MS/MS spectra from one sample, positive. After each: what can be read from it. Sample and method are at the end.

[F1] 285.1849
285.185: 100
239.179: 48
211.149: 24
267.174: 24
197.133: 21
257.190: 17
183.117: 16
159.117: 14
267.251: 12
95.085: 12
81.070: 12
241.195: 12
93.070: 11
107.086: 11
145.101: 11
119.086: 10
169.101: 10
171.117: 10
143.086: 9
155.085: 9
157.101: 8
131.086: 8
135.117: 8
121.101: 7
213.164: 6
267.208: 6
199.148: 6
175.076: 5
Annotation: Ion formula C19H25O2+; adduct and structure open. Eluted at 3.7 min.
Peak formulas, by exact mass: 285.185 precursor | 267.174 C19H23O+ (H2O lost) | 257.190 C18H25O+ (CO lost) | 241.195 C18H25+ (CO2 lost) | 239.179 C18H23+ (CH2O2 lost) | 213.164 C16H21+ (C3H4O2 lost) | 211.149 C16H19+ (C3H6O2 lost) | 199.148 C15H19+ (C4H6O2 lost) | 197.133 C15H17+ (C4H8O2 lost) | 183.117 C14H15+ | 175.076 C11H11O2+ | 171.117 C13H15+ | 169.101 C13H13+ | 159.117 C12H15+ | 157.101 C12H13+ | 155.085 C12H11+ | 145.101 C11H13+ | 143.086 C11H11+ | 131.086 C10H11+ | 119.086 C9H11+ | 107.086 C8H11+ | 95.085 C7H11+ | 93.070 C7H9+ | 81.070 C6H9+

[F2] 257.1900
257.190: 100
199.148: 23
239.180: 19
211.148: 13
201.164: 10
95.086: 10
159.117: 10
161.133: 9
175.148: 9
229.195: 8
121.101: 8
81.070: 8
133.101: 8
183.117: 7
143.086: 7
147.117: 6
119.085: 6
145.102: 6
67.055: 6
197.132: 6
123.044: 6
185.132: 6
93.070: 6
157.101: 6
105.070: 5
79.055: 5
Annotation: Ion formula C18H25O+; adduct and structure open. May be an in-source fragment of F1. Eluted at 3.7 min.
Peak formulas, by exact mass: 257.190 precursor | 239.180 C18H23+ (H2O lost) | 229.195 C17H25+ (CO lost) | 211.148 C16H19+ (C2H6O lost) | 201.164 C15H21+ (C3H4O lost) | 199.148 C15H19+ (C3H6O lost) | 197.132 C15H17+ (C3H8O lost) | 185.132 C14H17+ (C4H8O lost) | 183.117 C14H15+ (C4H10O lost) | 175.148 C13H19+ (C5H6O lost) | 161.133 C12H17+ (C6H8O lost) | 159.117 C12H15+ (C6H10O lost) | 157.101 C12H13+ | 147.117 C11H15+ | 145.102 C11H13+ | 143.086 C11H11+ | 133.101 C10H13+ | 119.085 C9H11+ | 105.070 C8H9+ | 95.086 C7H11+ | 93.070 C7H9+ | 81.070 C6H9+ | 79.055 C6H7+ | 67.055 C5H7+

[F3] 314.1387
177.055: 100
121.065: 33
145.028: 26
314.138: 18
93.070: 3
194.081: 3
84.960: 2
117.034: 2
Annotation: feruloyltyramine, C18H19NO4, [M+H]+, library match (level 2). SMILES COc1cc(C=CC(=O)NCCc2ccc(O)cc2)ccc1O. Eluted at 3.7 min.
Peak formulas, by exact mass: 314.138 precursor | 194.081 C10H12NO3+ | 177.055 C10H9O3+ feruloyl acylium | 145.028 C9H5O2+ | 121.065 C8H9O+ | 117.034 C8H5O+ | 93.070 C7H9+

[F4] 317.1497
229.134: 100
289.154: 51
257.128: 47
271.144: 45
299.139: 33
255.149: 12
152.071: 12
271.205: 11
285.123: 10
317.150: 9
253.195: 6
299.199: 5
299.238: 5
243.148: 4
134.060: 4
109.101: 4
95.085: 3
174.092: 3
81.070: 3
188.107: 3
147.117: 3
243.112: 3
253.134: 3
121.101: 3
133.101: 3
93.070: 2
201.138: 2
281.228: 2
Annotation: Ion C17H21N2O4+, likely [M+H]+ of C17H20N2O4; structure open. Eluted at 3.7 min.
Peak formulas, by exact mass: 317.150 precursor | 299.139 C17H19N2O3+ (H2O lost) | 289.154 C16H21N2O3+ (CO lost) | 285.123 C16H17N2O3+ (CH4O lost) | 271.144 C16H19N2O2+ (CH2O2 lost) | 257.128 C15H17N2O2+ (C2H4O2 lost) | 255.149 C16H19N2O+ (CH2O3 lost) | 243.148 C15H19N2O+ (C2H2O3 lost) | 229.134 C14H17N2O+ (C3H4O3 lost) | 152.071 C8H10NO2+
Candidates for C17H20N2O4 [M+H]+, with the chance of each: CCC1=C(C)C(=O)NC1=Cc1[nH]c(C=O)c(CCC(=O)O)c1C (in silico): 11% | CCC1=C(C)C(=Cc2[nH]c(C=O)c(CCC(=O)O)c2C)NC1=O (in silico): 5% | other: 84%

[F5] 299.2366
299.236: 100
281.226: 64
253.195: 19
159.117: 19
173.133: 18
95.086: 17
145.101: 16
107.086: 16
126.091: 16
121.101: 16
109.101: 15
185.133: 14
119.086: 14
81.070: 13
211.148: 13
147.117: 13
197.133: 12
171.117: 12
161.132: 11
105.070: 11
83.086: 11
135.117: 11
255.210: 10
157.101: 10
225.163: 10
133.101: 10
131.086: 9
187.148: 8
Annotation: Ion formula C21H31O+; adduct and structure open. Eluted at 3.9 min.
Peak formulas, by exact mass: 299.236 precursor | 281.226 C21H29+ (H2O lost) | 255.210 C19H27+ (C2H4O lost) | 253.195 C19H25+ (C2H6O lost) | 225.163 C17H21+ (C4H10O lost) | 211.148 C16H19+ (C5H12O lost) | 197.133 C15H17+ | 187.148 C14H19+ | 185.133 C14H17+ | 173.133 C13H17+ | 171.117 C13H15+ | 161.132 C12H17+ | 159.117 C12H15+ | 157.101 C12H13+ | 147.117 C11H15+ | 145.101 C11H13+ | 133.101 C10H13+ | 131.086 C10H11+ | 119.086 C9H11+ | 109.101 C8H13+ | 107.086 C8H11+ | 105.070 C8H9+ | 95.086 C7H11+ | 83.086 C6H11+ | 81.070 C6H9+

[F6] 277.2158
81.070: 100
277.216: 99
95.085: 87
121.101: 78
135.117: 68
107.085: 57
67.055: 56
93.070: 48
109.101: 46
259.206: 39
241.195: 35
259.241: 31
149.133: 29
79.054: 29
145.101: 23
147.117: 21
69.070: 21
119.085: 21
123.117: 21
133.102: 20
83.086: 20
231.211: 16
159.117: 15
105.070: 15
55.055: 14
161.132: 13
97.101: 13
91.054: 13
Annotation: Ion formula C18H29O2+; adduct and structure open. Class: Fatty Acyls. Eluted at 3.9 min.
Peak formulas, by exact mass: 277.216 precursor | 259.206 C18H27O+ (H2O lost) | 241.195 C18H25+ (2 H2O lost) | 231.211 C17H27+ (CH2O2 lost) | 161.132 C12H17+ | 159.117 C12H15+ | 149.133 C11H17+ | 147.117 C11H15+ | 145.101 C11H13+ | 133.102 C10H13+ | 123.117 C9H15+ | 119.085 C9H11+ | 109.101 C8H13+ | 107.085 C8H11+ | 105.070 C8H9+ | 97.101 C7H13+ | 95.085 C7H11+ | 93.070 C7H9+ | 91.054 C7H7+ | 83.086 C6H11+ | 81.070 C6H9+ | 79.054 C6H7+ | 69.070 C5H9+ | 67.055 C5H7+ | 55.055 C4H7+

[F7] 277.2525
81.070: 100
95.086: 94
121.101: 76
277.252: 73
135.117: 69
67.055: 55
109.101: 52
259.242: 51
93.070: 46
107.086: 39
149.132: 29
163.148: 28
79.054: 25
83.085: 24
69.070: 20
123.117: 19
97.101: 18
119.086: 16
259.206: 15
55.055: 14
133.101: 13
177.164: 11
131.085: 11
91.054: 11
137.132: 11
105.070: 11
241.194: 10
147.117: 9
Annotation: Ion formula C19H33O+; adduct and structure open. Eluted at 4.0 min.
Peak formulas, by exact mass: 277.252 precursor | 259.242 C19H31+ (H2O lost) | 177.164 C13H21+ | 163.148 C12H19+ | 149.132 C11H17+ | 147.117 C11H15+ | 137.132 C10H17+ | 133.101 C10H13+ | 131.085 C10H11+ | 123.117 C9H15+ | 119.086 C9H11+ | 109.101 C8H13+ | 107.086 C8H11+ | 105.070 C8H9+ | 97.101 C7H13+ | 95.086 C7H11+ | 93.070 C7H9+ | 91.054 C7H7+ | 83.085 C6H11+ | 81.070 C6H9+ | 79.054 C6H7+ | 69.070 C5H9+ | 67.055 C5H7+ | 55.055 C4H7+

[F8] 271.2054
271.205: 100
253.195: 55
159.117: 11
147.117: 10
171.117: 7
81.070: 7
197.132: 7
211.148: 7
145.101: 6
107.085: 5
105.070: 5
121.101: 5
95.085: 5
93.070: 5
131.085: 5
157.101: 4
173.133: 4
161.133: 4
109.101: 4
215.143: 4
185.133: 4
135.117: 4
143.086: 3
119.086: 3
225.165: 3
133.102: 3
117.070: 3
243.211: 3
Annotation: Ion formula C19H27O+; adduct and structure open. Eluted at 4.0 min.
Peak formulas, by exact mass: 271.205 precursor | 253.195 C19H25+ (H2O lost) | 243.211 C18H27+ (CO lost) | 215.143 C15H19O+ (C4H8 lost) | 211.148 C16H19+ (C3H8O lost) | 197.132 C15H17+ (C4H10O lost) | 185.133 C14H17+ (C5H10O lost) | 173.133 C13H17+ (C6H10O lost) | 171.117 C13H15+ | 161.133 C12H17+ | 159.117 C12H15+ | 157.101 C12H13+ | 147.117 C11H15+ | 145.101 C11H13+ | 143.086 C11H11+ | 133.102 C10H13+ | 131.085 C10H11+ | 119.086 C9H11+ | 117.070 C9H9+ | 109.101 C8H13+ | 107.085 C8H11+ | 105.070 C8H9+ | 95.085 C7H11+ | 93.070 C7H9+ | 81.070 C6H9+

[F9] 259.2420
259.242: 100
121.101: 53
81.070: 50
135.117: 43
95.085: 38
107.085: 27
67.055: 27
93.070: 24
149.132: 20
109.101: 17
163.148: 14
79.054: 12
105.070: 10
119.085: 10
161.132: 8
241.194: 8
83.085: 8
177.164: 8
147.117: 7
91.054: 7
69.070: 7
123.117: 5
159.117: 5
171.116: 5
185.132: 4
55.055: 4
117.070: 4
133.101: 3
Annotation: Ion formula C19H31+; adduct and structure open. Eluted at 4.0 min.
Peak formulas, by exact mass: 259.242 precursor | 177.164 C13H21+ (C6H10 lost) | 163.148 C12H19+ (C7H12 lost) | 161.132 C12H17+ (C7H14 lost) | 159.117 C12H15+ | 149.132 C11H17+ | 147.117 C11H15+ | 133.101 C10H13+ | 123.117 C9H15+ | 119.085 C9H11+ | 117.070 C9H9+ | 109.101 C8H13+ | 107.085 C8H11+ | 105.070 C8H9+ | 95.085 C7H11+ | 93.070 C7H9+ | 91.054 C7H7+ | 83.085 C6H11+ | 81.070 C6H9+ | 79.054 C6H7+ | 69.070 C5H9+ | 67.055 C5H7+ | 55.055 C4H7+

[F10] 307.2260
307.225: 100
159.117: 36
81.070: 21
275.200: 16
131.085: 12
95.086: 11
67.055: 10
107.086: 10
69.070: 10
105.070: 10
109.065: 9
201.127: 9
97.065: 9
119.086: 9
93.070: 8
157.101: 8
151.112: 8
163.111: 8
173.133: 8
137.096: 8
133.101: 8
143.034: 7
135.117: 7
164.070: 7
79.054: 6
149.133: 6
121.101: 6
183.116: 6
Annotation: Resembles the [M+H-H2O]+ spectrum of FA 18:3;O2 (m/z 293.2111); the precursor differs by +CH2. Ion formula C19H31O3+. Suggests one more CH2 (methylated form or homolog). The link is tentative. Eluted at 4.0 min.
Peak formulas, by exact mass: 307.225 precursor | 275.200 C18H27O2+ (CH4O lost) | 173.133 C13H17+ | 163.111 C11H15O+ | 159.117 C12H15+ | 157.101 C12H13+ | 151.112 C10H15O+ | 149.133 C11H17+ | 137.096 C9H13O+ | 133.101 C10H13+ | 131.085 C10H11+ | 119.086 C9H11+ | 109.065 C7H9O+ | 107.086 C8H11+ | 105.070 C8H9+ | 97.065 C6H9O+ | 95.086 C7H11+ | 93.070 C7H9+ | 81.070 C6H9+ | 79.054 C6H7+ | 69.070 C5H9+ | 67.055 C5H7+

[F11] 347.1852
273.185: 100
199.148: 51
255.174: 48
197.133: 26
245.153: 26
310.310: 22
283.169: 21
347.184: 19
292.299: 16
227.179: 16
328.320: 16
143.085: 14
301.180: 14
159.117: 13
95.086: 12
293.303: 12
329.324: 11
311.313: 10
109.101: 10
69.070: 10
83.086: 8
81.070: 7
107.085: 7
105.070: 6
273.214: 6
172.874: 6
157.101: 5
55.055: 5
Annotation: Ion formula C20H27O5+; adduct and structure open. Eluted at 4.1 min.
Peak formulas, by exact mass: 347.184 precursor | 301.180 C19H25O3+ (CH2O2 lost) | 283.169 C19H23O2+ (CH2O2 + H2O lost) | 273.185 C18H25O2+ (C2H2O3 lost) | 255.174 C18H23O+ (C2H4O4 lost) | 245.153 C16H21O2+ | 227.179 C17H23+ | 199.148 C15H19+ | 197.133 C15H17+ | 159.117 C12H15+ | 157.101 C12H13+ | 143.085 C11H11+ | 109.101 C8H13+ | 107.085 C8H11+ | 105.070 C8H9+ | 95.086 C7H11+ | 83.086 C6H11+ | 81.070 C6H9+ | 69.070 C5H9+ | 55.055 C4H7+
Candidates for C20H26O5 [M+H]+, with the chance of each: Gibberellin A24, C=C1CC23CC1CCC2C1(C=O)CCCC(C)(C(=O)O)C1C3C(=O)O: 17% | other: 83%

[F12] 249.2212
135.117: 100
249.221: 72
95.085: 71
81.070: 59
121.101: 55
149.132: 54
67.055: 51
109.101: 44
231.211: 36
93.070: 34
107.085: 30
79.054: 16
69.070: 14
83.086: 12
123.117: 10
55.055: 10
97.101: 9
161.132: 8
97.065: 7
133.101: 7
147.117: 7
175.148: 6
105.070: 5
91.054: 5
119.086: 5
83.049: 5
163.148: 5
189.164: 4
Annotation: Ion formula C17H29O+; adduct and structure open. Eluted at 4.1 min.
Peak formulas, by exact mass: 249.221 precursor | 231.211 C17H27+ (H2O lost) | 175.148 C13H19+ (C4H10O lost) | 163.148 C12H19+ (C5H10O lost) | 161.132 C12H17+ (C5H12O lost) | 149.132 C11H17+ | 147.117 C11H15+ | 133.101 C10H13+ | 123.117 C9H15+ | 119.086 C9H11+ | 109.101 C8H13+ | 107.085 C8H11+ | 105.070 C8H9+ | 97.101 C7H13+ | 97.065 C6H9O+ | 95.085 C7H11+ | 93.070 C7H9+ | 91.054 C7H7+ | 83.086 C6H11+ | 83.049 C5H7O+ | 81.070 C6H9+ | 79.054 C6H7+ | 69.070 C5H9+ | 67.055 C5H7+ | 55.055 C4H7+

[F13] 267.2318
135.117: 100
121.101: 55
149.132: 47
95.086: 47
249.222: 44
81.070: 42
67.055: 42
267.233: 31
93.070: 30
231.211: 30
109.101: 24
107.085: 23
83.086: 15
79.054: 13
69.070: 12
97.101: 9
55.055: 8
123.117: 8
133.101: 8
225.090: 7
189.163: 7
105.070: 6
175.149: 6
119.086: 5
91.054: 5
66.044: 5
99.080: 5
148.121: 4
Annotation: Ion formula C17H31O2+; adduct and structure open. Eluted at 4.1 min.
Peak formulas, by exact mass: 267.233 precursor | 249.222 C17H29O+ (H2O lost) | 231.211 C17H27+ (2 H2O lost) | 189.163 C14H21+ (C3H10O2 lost) | 149.132 C11H17+ | 133.101 C10H13+ | 123.117 C9H15+ | 119.086 C9H11+ | 109.101 C8H13+ | 107.085 C8H11+ | 105.070 C8H9+ | 99.080 C6H11O+ | 97.101 C7H13+ | 95.086 C7H11+ | 93.070 C7H9+ | 91.054 C7H7+ | 83.086 C6H11+ | 81.070 C6H9+ | 79.054 C6H7+ | 69.070 C5H9+ | 67.055 C5H7+ | 55.055 C4H7+

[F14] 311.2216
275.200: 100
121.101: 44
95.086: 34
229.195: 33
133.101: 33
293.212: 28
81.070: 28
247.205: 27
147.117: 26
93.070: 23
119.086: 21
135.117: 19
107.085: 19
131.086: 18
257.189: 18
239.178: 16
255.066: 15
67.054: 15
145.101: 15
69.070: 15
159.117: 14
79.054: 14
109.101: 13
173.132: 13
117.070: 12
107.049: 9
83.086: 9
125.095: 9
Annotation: Ion formula C18H31O4+; adduct and structure open. Class: Fatty Acyls. Eluted at 4.2 min.
Peak formulas, by exact mass: 293.212 C18H29O3+ (H2O lost) | 275.200 C18H27O2+ (2 H2O lost) | 257.189 C18H25O+ (3 H2O lost) | 247.205 C17H27O+ (CH2O2 + H2O lost) | 229.195 C17H25+ (CH6O4 lost) | 159.117 C12H15+ | 147.117 C11H15+ | 145.101 C11H13+ | 133.101 C10H13+ | 131.086 C10H11+ | 119.086 C9H11+ | 117.070 C9H9+ | 109.101 C8H13+ | 107.085 C8H11+ | 107.049 C7H7O+ | 95.086 C7H11+ | 93.070 C7H9+ | 83.086 C6H11+ | 81.070 C6H9+ | 79.054 C6H7+ | 69.070 C5H9+ | 67.054 C5H7+

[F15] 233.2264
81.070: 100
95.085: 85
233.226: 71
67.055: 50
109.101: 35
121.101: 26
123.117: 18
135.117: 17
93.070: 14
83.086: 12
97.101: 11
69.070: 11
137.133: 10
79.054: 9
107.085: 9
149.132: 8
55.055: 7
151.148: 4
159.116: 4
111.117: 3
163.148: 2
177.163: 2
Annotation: Ion formula C17H29+; adduct and structure open. Eluted at 4.2 min.
Peak formulas, by exact mass: 233.226 precursor | 151.148 C11H19+ (C6H10 lost) | 149.132 C11H17+ (C6H12 lost) | 137.133 C10H17+ (C7H12 lost) | 123.117 C9H15+ | 109.101 C8H13+ | 107.085 C8H11+ | 97.101 C7H13+ | 95.085 C7H11+ | 93.070 C7H9+ | 83.086 C6H11+ | 81.070 C6H9+ | 79.054 C6H7+ | 69.070 C5H9+ | 67.055 C5H7+ | 55.055 C4H7+

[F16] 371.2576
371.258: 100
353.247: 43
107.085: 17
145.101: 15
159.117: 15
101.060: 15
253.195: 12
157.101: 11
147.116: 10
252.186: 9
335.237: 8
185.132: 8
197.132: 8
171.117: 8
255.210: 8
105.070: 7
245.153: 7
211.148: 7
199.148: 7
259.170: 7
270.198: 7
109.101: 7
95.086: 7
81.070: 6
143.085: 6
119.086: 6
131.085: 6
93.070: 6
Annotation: Ion formula C24H35O3+; adduct and structure open. Eluted at 4.2 min.
Peak formulas, by exact mass: 371.258 precursor | 353.247 C24H33O2+ (H2O lost) | 335.237 C24H31O+ (2 H2O lost) | 270.198 C19H26O+• | 259.170 C17H23O2+ | 255.210 C19H27+ | 253.195 C19H25+ | 252.186 C19H24+• | 245.153 C16H21O2+ | 211.148 C16H19+ | 199.148 C15H19+ | 197.132 C15H17+ | 185.132 C14H17+ | 171.117 C13H15+ | 159.117 C12H15+ | 157.101 C12H13+ | 147.116 C11H15+ | 145.101 C11H13+ | 143.085 C11H11+ | 131.085 C10H11+ | 119.086 C9H11+ | 109.101 C8H13+ | 107.085 C8H11+ | 105.070 C8H9+ | 101.060 C5H9O2+ | 95.086 C7H11+ | 93.070 C7H9+ | 81.070 C6H9+

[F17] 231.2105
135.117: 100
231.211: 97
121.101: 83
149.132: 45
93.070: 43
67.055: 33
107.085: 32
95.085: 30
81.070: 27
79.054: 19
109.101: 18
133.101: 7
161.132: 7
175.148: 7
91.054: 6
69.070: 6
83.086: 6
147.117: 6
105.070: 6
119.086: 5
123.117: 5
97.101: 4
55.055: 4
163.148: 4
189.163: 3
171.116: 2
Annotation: Ion formula C17H27+; adduct and structure open. Eluted at 4.3 min.
Peak formulas, by exact mass: 231.211 precursor | 175.148 C13H19+ (C4H8 lost) | 161.132 C12H17+ (C5H10 lost) | 149.132 C11H17+ (C6H10 lost) | 147.117 C11H15+ (C6H12 lost) | 133.101 C10H13+ (C7H14 lost) | 123.117 C9H15+ | 119.086 C9H11+ | 109.101 C8H13+ | 107.085 C8H11+ | 105.070 C8H9+ | 97.101 C7H13+ | 95.085 C7H11+ | 93.070 C7H9+ | 91.054 C7H7+ | 83.086 C6H11+ | 81.070 C6H9+ | 79.054 C6H7+ | 69.070 C5H9+ | 67.055 C5H7+ | 55.055 C4H7+

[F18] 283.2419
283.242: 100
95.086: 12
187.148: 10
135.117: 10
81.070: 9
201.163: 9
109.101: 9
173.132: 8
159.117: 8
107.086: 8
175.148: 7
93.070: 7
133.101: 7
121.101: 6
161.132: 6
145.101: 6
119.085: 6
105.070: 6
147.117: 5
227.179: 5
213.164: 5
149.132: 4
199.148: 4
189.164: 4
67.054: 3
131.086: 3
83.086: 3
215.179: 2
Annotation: Ion formula C21H31+; adduct and structure open. Eluted at 4.3 min.
Peak formulas, by exact mass: 283.242 precursor | 227.179 C17H23+ (C4H8 lost) | 215.179 C16H23+ (C5H8 lost) | 213.164 C16H21+ (C5H10 lost) | 201.163 C15H21+ (C6H10 lost) | 199.148 C15H19+ (C6H12 lost) | 189.164 C14H21+ (C7H10 lost) | 187.148 C14H19+ (C7H12 lost) | 175.148 C13H19+ | 173.132 C13H17+ | 161.132 C12H17+ | 159.117 C12H15+ | 149.132 C11H17+ | 147.117 C11H15+ | 145.101 C11H13+ | 133.101 C10H13+ | 131.086 C10H11+ | 119.085 C9H11+ | 109.101 C8H13+ | 107.086 C8H11+ | 105.070 C8H9+ | 95.086 C7H11+ | 93.070 C7H9+ | 83.086 C6H11+ | 81.070 C6H9+ | 67.054 C5H7+

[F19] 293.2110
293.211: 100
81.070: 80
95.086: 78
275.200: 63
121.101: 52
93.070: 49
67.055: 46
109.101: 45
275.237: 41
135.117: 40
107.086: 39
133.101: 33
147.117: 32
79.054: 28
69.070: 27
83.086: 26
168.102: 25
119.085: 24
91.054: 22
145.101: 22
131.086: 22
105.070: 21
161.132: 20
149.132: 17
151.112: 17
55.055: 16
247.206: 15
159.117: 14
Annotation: Ion formula C18H29O3+; adduct and structure open. Class: Fatty Acyls. Eluted at 4.3 min.
Peak formulas, by exact mass: 293.211 precursor | 275.200 C18H27O2+ (H2O lost) | 247.206 C17H27O+ (CH2O2 lost) | 161.132 C12H17+ | 159.117 C12H15+ | 151.112 C10H15O+ | 149.132 C11H17+ | 147.117 C11H15+ | 145.101 C11H13+ | 133.101 C10H13+ | 131.086 C10H11+ | 119.085 C9H11+ | 109.101 C8H13+ | 107.086 C8H11+ | 105.070 C8H9+ | 95.086 C7H11+ | 93.070 C7H9+ | 91.054 C7H7+ | 83.086 C6H11+ | 81.070 C6H9+ | 79.054 C6H7+ | 69.070 C5H9+ | 67.055 C5H7+ | 55.055 C4H7+

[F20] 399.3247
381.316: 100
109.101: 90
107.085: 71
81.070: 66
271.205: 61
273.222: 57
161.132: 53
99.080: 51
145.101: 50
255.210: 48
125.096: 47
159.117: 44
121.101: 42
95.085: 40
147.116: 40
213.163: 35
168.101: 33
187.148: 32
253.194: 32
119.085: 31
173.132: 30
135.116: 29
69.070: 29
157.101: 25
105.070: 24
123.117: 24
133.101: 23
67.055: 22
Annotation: No annotation. Eluted at 4.3 min.

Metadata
Source given for the study: environmental samples
Mass spectrometer: Q Exactive
This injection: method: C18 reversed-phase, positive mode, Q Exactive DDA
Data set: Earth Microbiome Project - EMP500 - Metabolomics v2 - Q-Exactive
